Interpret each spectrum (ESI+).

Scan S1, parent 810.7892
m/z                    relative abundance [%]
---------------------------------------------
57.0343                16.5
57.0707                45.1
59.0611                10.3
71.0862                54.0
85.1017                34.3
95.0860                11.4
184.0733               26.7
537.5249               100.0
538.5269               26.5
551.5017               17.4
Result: Ion formula probably C51H104NO5+. Elutes at 13.7 min.
Fragment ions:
  m/z 57.0343 C3H5O+
  m/z 57.0707 C4H9+
  m/z 71.0862 C5H11+
  m/z 85.1017 C6H13+
  m/z 95.0860 C7H11+
  m/z 537.5249 C35H69O3+

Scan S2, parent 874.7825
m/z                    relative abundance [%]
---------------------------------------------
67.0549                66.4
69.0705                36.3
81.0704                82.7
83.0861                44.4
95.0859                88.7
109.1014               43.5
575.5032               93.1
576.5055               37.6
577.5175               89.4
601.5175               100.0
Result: Composition C55H104NO6+; not identified further. Likely class: Glycerolipids. (p = 0.99). Elutes at 14.0 min.
Fragment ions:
  m/z 67.0549 C5H7+
  m/z 69.0705 C5H9+
  m/z 81.0704 C6H9+
  m/z 83.0861 C6H11+
  m/z 95.0859 C7H11+
  m/z 109.1014 C8H13+
  m/z 575.5032 C37H67O4+
  m/z 577.5175 C37H69O4+
  m/z 601.5175 C39H69O4+

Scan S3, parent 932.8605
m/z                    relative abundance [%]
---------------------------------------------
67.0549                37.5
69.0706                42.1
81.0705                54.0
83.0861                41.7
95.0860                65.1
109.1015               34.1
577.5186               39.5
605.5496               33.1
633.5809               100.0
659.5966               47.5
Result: [M+NH4]+ of TG 56:2, C59H110O6 (rule-based lipid annotation). Elutes at 13.7 min.
Fragment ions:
  m/z 67.0549 C5H7+
  m/z 69.0706 C5H9+
  m/z 81.0705 C6H9+
  m/z 83.0861 C6H11+
  m/z 95.0860 C7H11+
  m/z 109.1015 C8H13+
  m/z 577.5186 C37H69O4+
  m/z 605.5496 C39H73O4+
  m/z 633.5809 C41H77O4+
  m/z 659.5966 C43H79O4+

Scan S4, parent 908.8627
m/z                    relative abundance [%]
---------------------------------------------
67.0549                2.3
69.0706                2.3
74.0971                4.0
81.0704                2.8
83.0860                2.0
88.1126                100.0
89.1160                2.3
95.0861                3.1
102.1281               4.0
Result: Composition C57H114NO6+; not identified further. (p = 0.97). Elutes at 13.4 min.

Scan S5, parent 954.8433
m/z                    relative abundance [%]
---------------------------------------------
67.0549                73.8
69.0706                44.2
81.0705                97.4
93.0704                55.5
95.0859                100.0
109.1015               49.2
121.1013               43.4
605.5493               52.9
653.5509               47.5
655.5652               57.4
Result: [M+NH4]+ of TG 58:5, C61H108O6 (rule-based lipid annotation). Only the total of carbons and double bonds is known. Elutes at 13.4 min.
Fragment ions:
  m/z 67.0549 C5H7+
  m/z 69.0706 C5H9+
  m/z 81.0705 C6H9+
  m/z 93.0704 C7H9+
  m/z 95.0859 C7H11+
  m/z 109.1015 C8H13+
  m/z 121.1013 C9H13+
  m/z 605.5493 C39H73O4+
  m/z 653.5509 C43H73O4+
  m/z 655.5652 C43H75O4+

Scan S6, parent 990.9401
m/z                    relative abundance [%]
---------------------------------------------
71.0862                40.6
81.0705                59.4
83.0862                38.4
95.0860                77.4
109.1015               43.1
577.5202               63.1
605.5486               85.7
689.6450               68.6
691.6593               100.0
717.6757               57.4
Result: Composition C63H124NO6+; not identified further. Likely class: Glycerolipids. (p = 0.99). Elutes at 14.4 min.
Fragment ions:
  m/z 71.0862 C5H11+
  m/z 81.0705 C6H9+
  m/z 83.0862 C6H11+
  m/z 95.0860 C7H11+
  m/z 109.1015 C8H13+
  m/z 577.5202 C37H69O4+
  m/z 605.5486 C39H73O4+
  m/z 689.6450 C45H85O4+
  m/z 691.6593 C45H87O4+
  m/z 717.6757 C47H89O4+

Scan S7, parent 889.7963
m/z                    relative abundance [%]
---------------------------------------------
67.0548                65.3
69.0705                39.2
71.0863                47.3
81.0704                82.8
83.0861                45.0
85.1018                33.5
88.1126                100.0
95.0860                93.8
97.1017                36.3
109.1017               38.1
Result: Composition C55H105N2O6+; not identified further. This ion alone may not settle the call. (p = 0.92). Elutes at 14.0 min.
Fragment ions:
  m/z 67.0548 C5H7+
  m/z 69.0705 C5H9+
  m/z 71.0863 C5H11+
  m/z 81.0704 C6H9+
  m/z 83.0861 C6H11+
  m/z 85.1018 C6H13+
  m/z 88.1126 C5H14N+
  m/z 95.0860 C7H11+
  m/z 97.1017 C7H13+
  m/z 109.1017 C8H13+

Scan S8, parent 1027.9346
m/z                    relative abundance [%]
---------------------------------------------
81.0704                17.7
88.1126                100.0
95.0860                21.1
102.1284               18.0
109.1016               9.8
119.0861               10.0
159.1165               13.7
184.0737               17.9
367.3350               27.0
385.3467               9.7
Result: Composition C65H123N2O6+; not identified further. This ion alone may not settle the call. (p = 0.92). Elutes at 14.0 min.
Fragment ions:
  m/z 81.0704 C6H9+
  m/z 88.1126 C5H14N+
  m/z 95.0860 C7H11+
  m/z 102.1284 C6H16N+
  m/z 109.1016 C8H13+
  m/z 119.0861 C9H11+
  m/z 159.1165 C12H15+
  m/z 385.3467 C27H45O+

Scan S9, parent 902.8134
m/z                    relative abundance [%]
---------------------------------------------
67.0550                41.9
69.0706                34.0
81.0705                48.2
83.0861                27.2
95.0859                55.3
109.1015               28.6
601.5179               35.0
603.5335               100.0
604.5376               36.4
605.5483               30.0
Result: Composition C55H109NNaO6+; not identified further. This ion alone may not settle the call. (p = 0.95). Elutes at 13.7 min.
Fragment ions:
  m/z 67.0550 C5H7+
  m/z 69.0706 C5H9+
  m/z 81.0705 C6H9+
  m/z 83.0861 C6H11+
  m/z 95.0859 C7H11+
  m/z 109.1015 C8H13+
  m/z 601.5179 C37H70NaO4+
  m/z 603.5335 C37H72NaO4+

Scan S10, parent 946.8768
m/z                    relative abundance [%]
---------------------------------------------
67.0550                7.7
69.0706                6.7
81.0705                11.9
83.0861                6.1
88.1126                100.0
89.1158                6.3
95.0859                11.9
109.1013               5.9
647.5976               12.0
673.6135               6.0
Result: Composition C60H116NO6+; not identified further. Likely class: Glycerolipids. (p = 0.95). Elutes at 13.8 min.
Fragment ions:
  m/z 67.0550 C5H7+
  m/z 69.0706 C5H9+
  m/z 81.0705 C6H9+
  m/z 83.0861 C6H11+
  m/z 95.0859 C7H11+
  m/z 109.1013 C8H13+
  m/z 647.5976 C42H79O4+
  m/z 673.6135 C44H81O4+

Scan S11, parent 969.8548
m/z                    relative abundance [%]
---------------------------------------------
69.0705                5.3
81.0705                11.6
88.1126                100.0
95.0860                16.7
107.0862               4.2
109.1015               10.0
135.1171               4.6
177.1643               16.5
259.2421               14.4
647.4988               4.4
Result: Composition C61H113N2O6+; not identified further. This ion alone may not settle the call. (p = 0.91). Elutes at 13.3 min.
Fragment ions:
  m/z 69.0705 C5H9+
  m/z 81.0705 C6H9+
  m/z 88.1126 C5H14N+
  m/z 95.0860 C7H11+
  m/z 107.0862 C8H11+
  m/z 109.1015 C8H13+
  m/z 135.1171 C10H15+
  m/z 177.1643 C13H21+
  m/z 259.2421 C19H31+
  m/z 647.4988 C38H67N2O6+

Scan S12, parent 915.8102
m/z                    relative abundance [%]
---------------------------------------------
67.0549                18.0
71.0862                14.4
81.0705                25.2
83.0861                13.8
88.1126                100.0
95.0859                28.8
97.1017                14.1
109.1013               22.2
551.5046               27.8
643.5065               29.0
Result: Composition C57H107N2O6+; not identified further. This ion alone may not settle the call. (p = 0.92). Elutes at 14.3 min.
Fragment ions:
  m/z 67.0549 C5H7+
  m/z 71.0862 C5H11+
  m/z 81.0705 C6H9+
  m/z 83.0861 C6H11+
  m/z 88.1126 C5H14N+
  m/z 95.0859 C7H11+
  m/z 97.1017 C7H13+
  m/z 109.1013 C8H13+
  m/z 551.5046 C35H67O4+

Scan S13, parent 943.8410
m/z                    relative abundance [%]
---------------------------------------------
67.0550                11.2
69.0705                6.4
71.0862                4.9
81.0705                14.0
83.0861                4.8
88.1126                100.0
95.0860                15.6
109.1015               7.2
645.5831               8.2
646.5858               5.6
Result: Composition C59H111N2O6+; not identified further. This ion alone may not settle the call. (p = 0.94). Elutes at 13.4 min.
Fragment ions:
  m/z 67.0550 C5H7+
  m/z 69.0705 C5H9+
  m/z 71.0862 C5H11+
  m/z 81.0705 C6H9+
  m/z 83.0861 C6H11+
  m/z 88.1126 C5H14N+
  m/z 95.0860 C7H11+
  m/z 109.1015 C8H13+

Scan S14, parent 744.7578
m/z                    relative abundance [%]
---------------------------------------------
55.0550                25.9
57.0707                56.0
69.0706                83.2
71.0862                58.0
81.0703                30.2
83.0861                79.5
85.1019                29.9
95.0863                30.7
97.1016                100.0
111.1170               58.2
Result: Ion formula probably C50H98NO2+. (p = 0.53). Elutes at 14.1 min.
Fragment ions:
  m/z 55.0550 C4H7+
  m/z 57.0707 C4H9+
  m/z 69.0706 C5H9+
  m/z 71.0862 C5H11+
  m/z 81.0703 C6H9+
  m/z 83.0861 C6H11+
  m/z 85.1019 C6H13+
  m/z 95.0863 C7H11+
  m/z 97.1016 C7H13+
  m/z 111.1170 C8H15+

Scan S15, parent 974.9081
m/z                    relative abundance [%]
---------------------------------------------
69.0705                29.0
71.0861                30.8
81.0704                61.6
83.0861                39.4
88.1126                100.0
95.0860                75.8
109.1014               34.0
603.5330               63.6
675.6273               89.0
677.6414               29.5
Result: Composition C62H120NO6+; not identified further. Likely class: Glycerolipids. (p = 0.99). Elutes at 14.1 min.
Fragment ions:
  m/z 69.0705 C5H9+
  m/z 71.0861 C5H11+
  m/z 81.0704 C6H9+
  m/z 83.0861 C6H11+
  m/z 95.0860 C7H11+
  m/z 109.1014 C8H13+
  m/z 603.5330 C39H71O4+
  m/z 675.6273 C44H83O4+

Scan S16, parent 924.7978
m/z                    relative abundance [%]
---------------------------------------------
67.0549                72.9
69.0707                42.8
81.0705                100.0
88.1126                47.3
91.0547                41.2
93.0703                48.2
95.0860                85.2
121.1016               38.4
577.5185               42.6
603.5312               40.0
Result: Composition C57H107NNaO6+; not identified further. This ion alone may not settle the call. (p = 0.98). Elutes at 13.7 min.
Fragment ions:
  m/z 67.0549 C5H7+
  m/z 69.0707 C5H9+
  m/z 81.0705 C6H9+
  m/z 88.1126 C5H14N+
  m/z 91.0547 C7H7+
  m/z 93.0703 C7H9+
  m/z 95.0860 C7H11+
  m/z 121.1016 C9H13+
  m/z 603.5312 C37H72NaO4+

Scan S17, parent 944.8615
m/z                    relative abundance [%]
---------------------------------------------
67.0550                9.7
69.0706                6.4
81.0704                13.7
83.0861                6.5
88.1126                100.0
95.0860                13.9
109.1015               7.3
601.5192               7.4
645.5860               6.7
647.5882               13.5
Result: Composition C60H114NO6+; not identified further. Likely class: Glycerolipids. (p = 0.99). Elutes at 13.7 min.
Fragment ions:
  m/z 67.0550 C5H7+
  m/z 69.0706 C5H9+
  m/z 81.0704 C6H9+
  m/z 83.0861 C6H11+
  m/z 95.0860 C7H11+
  m/z 109.1015 C8H13+
  m/z 601.5192 C39H69O4+
  m/z 645.5860 C42H77O4+
  m/z 647.5882 C41H77NO4+•

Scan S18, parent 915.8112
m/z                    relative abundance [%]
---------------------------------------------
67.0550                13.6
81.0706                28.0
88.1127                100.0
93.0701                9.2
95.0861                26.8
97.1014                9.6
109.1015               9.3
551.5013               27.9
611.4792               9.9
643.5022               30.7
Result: Composition C57H107N2O6+; not identified further. This ion alone may not settle the call. (p = 0.94). Elutes at 15.4 min.
Fragment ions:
  m/z 67.0550 C5H7+
  m/z 81.0706 C6H9+
  m/z 88.1127 C5H14N+
  m/z 93.0701 C7H9+
  m/z 95.0861 C7H11+
  m/z 97.1014 C7H13+
  m/z 109.1015 C8H13+

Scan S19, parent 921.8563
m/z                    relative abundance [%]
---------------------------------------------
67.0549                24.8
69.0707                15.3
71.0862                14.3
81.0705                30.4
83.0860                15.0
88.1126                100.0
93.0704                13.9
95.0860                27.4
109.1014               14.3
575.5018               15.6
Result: Composition C57H113N2O6+; not identified further. This ion alone may not settle the call. (p = 0.91). Elutes at 13.8 min.
Fragment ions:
  m/z 67.0549 C5H7+
  m/z 69.0707 C5H9+
  m/z 71.0862 C5H11+
  m/z 81.0705 C6H9+
  m/z 83.0860 C6H11+
  m/z 88.1126 C5H14N+
  m/z 93.0704 C7H9+
  m/z 95.0860 C7H11+
  m/z 109.1014 C8H13+
  m/z 575.5018 C32H67N2O6+

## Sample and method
Organism: Homo sapiens
Sample: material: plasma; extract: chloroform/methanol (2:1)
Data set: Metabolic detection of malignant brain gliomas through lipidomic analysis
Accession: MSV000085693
